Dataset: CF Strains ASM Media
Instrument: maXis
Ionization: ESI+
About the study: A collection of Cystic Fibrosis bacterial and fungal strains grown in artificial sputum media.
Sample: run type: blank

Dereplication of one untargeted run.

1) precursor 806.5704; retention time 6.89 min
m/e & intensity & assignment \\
804.675 & 9 &  \\
803.204 & 11 &  \\
780.722 & 9 &  \\
758.980 & 8 &  \\
750.951 & 8 &  \\
710.509 & 10 & C40H73NO7P+ (C6H8O lost) \\
705.036 & 11 &  \\
643.564 & 10 & C42H75O4+ \\
628.529 & 10 & C40H70NO4+ \\
621.488 & 8 &  \\
611.955 & 13 &  \\
601.755 & 12 &  \\
596.039 & 10 &  \\
581.157 & 14 &  \\
535.534 & 10 &  \\
532.025 & 9 &  \\
505.309 & 9 & C29H46O5P+ \\
496.331 & 8 &  \\
493.091 & 10 &  \\
461.275 & 12 &  \\
459.189 & 10 &  \\
426.282 & 11 &  \\
385.182 & 8 & C26H25O3+ \\
381.989 & 8 &  \\
362.936 & 16 &  \\
358.154 & 9 &  \\
316.781 & 9 &  \\
287.159 & 11 &  \\
284.192 & 12 &  \\
260.298 & 9 &  \\
185.037 & 9 &  \\
184.073 & 100 & C5H15NO4P+ \\
182.064 & 13 &  \\
179.139 & 10 &  \\
135.003 & 10 &  \\
125.001 & 9 & C2H6O4P+ \\
Assignment: Level 3: PC 38:6 | C46H80NO8P | [M+H]+. Sum composition; the individual chains are not resolved.

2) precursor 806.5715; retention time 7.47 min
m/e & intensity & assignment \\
806.580 & 34 &  \\
783.574 & 10 &  \\
754.355 & 10 &  \\
752.522 & 11 & C42H75NO8P+ (C4H6 lost) \\
750.391 & 11 &  \\
749.493 & 8 &  \\
748.024 & 12 &  \\
692.582 & 10 &  \\
687.689 & 9 &  \\
668.938 & 9 &  \\
667.499 & 9 &  \\
644.003 & 12 &  \\
643.000 & 9 &  \\
602.199 & 9 &  \\
598.512 & 9 &  \\
576.528 & 9 &  \\
550.504 & 14 &  \\
542.549 & 10 & C34H72NO3+ \\
509.540 & 10 &  \\
440.180 & 11 &  \\
409.223 & 9 &  \\
408.785 & 8 &  \\
313.049 & 10 &  \\
310.774 & 9 &  \\
274.966 & 12 &  \\
253.107 & 9 & C13H17O5+ \\
204.080 & 12 & C15H10N+ \\
202.123 & 14 & C13H16NO+ \\
198.861 & 11 &  \\
185.074 & 10 &  \\
184.074 & 100 &  \\
180.146 & 12 &  \\
124.999 & 16 & C2H6O4P+ \\
120.971 & 13 &  \\
97.105 & 14 &  \\
86.098 & 12 &  \\
Assignment: phosphatidylcholine; PC 38:6; C46H80NO8P; [M+H]+. Only the total of carbons and double bonds is known.

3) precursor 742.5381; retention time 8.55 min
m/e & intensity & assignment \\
699.468 & 13 &  \\
697.464 & 16 &  \\
670.913 & 15 &  \\
605.560 & 13 &  \\
604.536 & 35 &  \\
602.518 & 47 &  \\
601.516 & 100 & C39H69O4+ \\
570.453 & 14 & C29H65NO7P+ \\
544.491 & 13 &  \\
463.339 & 17 & C28H47O5+ \\
382.778 & 17 &  \\
380.278 & 13 & C22H38NO4+ \\
339.276 & 15 &  \\
326.219 & 14 &  \\
325.268 & 13 &  \\
325.212 & 17 & C15H34O5P+ \\
313.285 & 14 &  \\
306.287 & 13 &  \\
266.255 & 16 &  \\
240.245 & 13 &  \\
239.241 & 15 &  \\
221.001 & 13 & C10H6O4P+ \\
216.057 & 16 &  \\
191.177 & 13 &  \\
185.073 & 15 &  \\
184.116 & 17 &  \\
184.073 & 96 & C5H15NO4P+ \\
164.009 & 19 & C4H7NO4P+ \\
162.955 & 17 &  \\
162.055 & 15 & C9H8NO2+ \\
147.054 & 13 &  \\
134.999 & 15 &  \\
133.104 & 14 &  \\
123.119 & 16 &  \\
97.099 & 15 &  \\
95.089 & 15 &  \\
Assignment: Ion formula C41H77NO8P+; adduct and structure open.

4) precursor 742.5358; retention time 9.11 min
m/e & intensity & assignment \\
740.515 & 14 &  \\
725.198 & 14 &  \\
605.537 & 17 &  \\
604.534 & 15 &  \\
603.532 & 94 &  \\
602.528 & 56 & C35H73NO4P+ \\
601.519 & 100 & C39H69O4+ \\
600.501 & 19 & C38H66NO4+ \\
599.498 & 19 &  \\
578.540 & 17 &  \\
559.421 & 14 &  \\
521.505 & 13 & C38H65+ \\
505.237 & 15 &  \\
381.294 & 12 &  \\
331.294 & 15 &  \\
327.689 & 14 &  \\
309.290 & 12 &  \\
306.283 & 12 &  \\
266.261 & 14 &  \\
265.250 & 17 &  \\
187.150 & 12 & C14H19+ \\
185.086 & 12 &  \\
184.073 & 86 & C5H15NO4P+ \\
183.868 & 15 &  \\
177.107 & 13 &  \\
164.005 & 34 &  \\
153.162 & 13 &  \\
150.136 & 13 &  \\
143.013 & 12 &  \\
137.136 & 12 &  \\
133.113 & 13 &  \\
123.112 & 15 &  \\
121.102 & 24 & C9H13+ \\
109.102 & 16 & C8H13+ \\
95.087 & 16 & C7H11+ \\
79.055 & 12 & C6H7+ \\
Assignment: Ion formula C41H77NO8P+; adduct and structure open. Likely class: Glycerophospholipids.

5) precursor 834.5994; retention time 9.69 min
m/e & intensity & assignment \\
834.602 & 14 & C48H85NO8P+ (precursor) \\
831.588 & 7 &  \\
781.558 & 5 & C48H78O6P+ (2 H2O + NH3 lost) \\
777.564 & 6 &  \\
723.202 & 4 &  \\
689.637 & 4 &  \\
651.526 & 5 &  \\
650.653 & 5 &  \\
649.495 & 6 & C39H70O5P+ \\
648.493 & 6 & C35H71NO7P+ \\
640.391 & 4 &  \\
635.661 & 4 &  \\
632.637 & 4 & C42H82NO2+ \\
618.107 & 4 &  \\
575.504 & 6 & C37H67O4+ \\
548.250 & 4 &  \\
524.373 & 5 &  \\
492.142 & 6 &  \\
478.006 & 5 &  \\
477.328 & 4 &  \\
408.314 & 6 &  \\
395.254 & 4 & C19H40O6P+ \\
351.224 & 6 &  \\
325.017 & 6 &  \\
283.017 & 4 & C15H8O4P+ \\
264.254 & 4 &  \\
259.221 & 5 &  \\
256.960 & 5 &  \\
248.244 & 5 &  \\
223.095 & 5 & C12H15O4+ \\
185.075 & 6 &  \\
184.073 & 100 & C5H15NO4P+ \\
162.861 & 5 &  \\
125.003 & 4 &  \\
86.094 & 6 &  \\
85.028 & 6 & C4H5O2+ \\
Assignment: Lipid: PC 40:6 (C48H84NO8P, [M+H]+). Only the total of carbons and double bonds is known.

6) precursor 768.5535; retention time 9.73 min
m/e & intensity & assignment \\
721.482 & 6 &  \\
644.522 & 6 &  \\
629.543 & 8 &  \\
628.539 & 19 & C37H75NO4P+ \\
627.613 & 7 &  \\
627.532 & 100 & C41H71O4+ \\
626.518 & 6 & C40H68NO4+ \\
625.520 & 18 &  \\
462.997 & 7 &  \\
417.230 & 6 &  \\
362.281 & 6 & C19H41NO3P+ \\
357.191 & 8 &  \\
342.319 & 8 &  \\
341.303 & 43 & C21H41O3+ \\
337.101 & 7 &  \\
330.284 & 11 &  \\
286.281 & 7 &  \\
267.270 & 11 & C18H35O+ \\
248.200 & 6 & C16H26NO+ \\
242.287 & 7 &  \\
203.180 & 14 & C15H23+ \\
203.141 & 7 &  \\
201.160 & 6 &  \\
199.152 & 6 &  \\
185.145 & 8 &  \\
185.076 & 6 &  \\
184.074 & 49 & C5H15NO4P+ \\
172.090 & 8 &  \\
164.007 & 8 &  \\
146.979 & 14 &  \\
119.085 & 13 & C9H11+ \\
105.068 & 7 &  \\
97.101 & 9 & C7H13+ \\
94.069 & 7 &  \\
87.104 & 6 &  \\
79.056 & 6 &  \\
Assignment: Ion formula C43H79NO8P+; adduct and structure open.
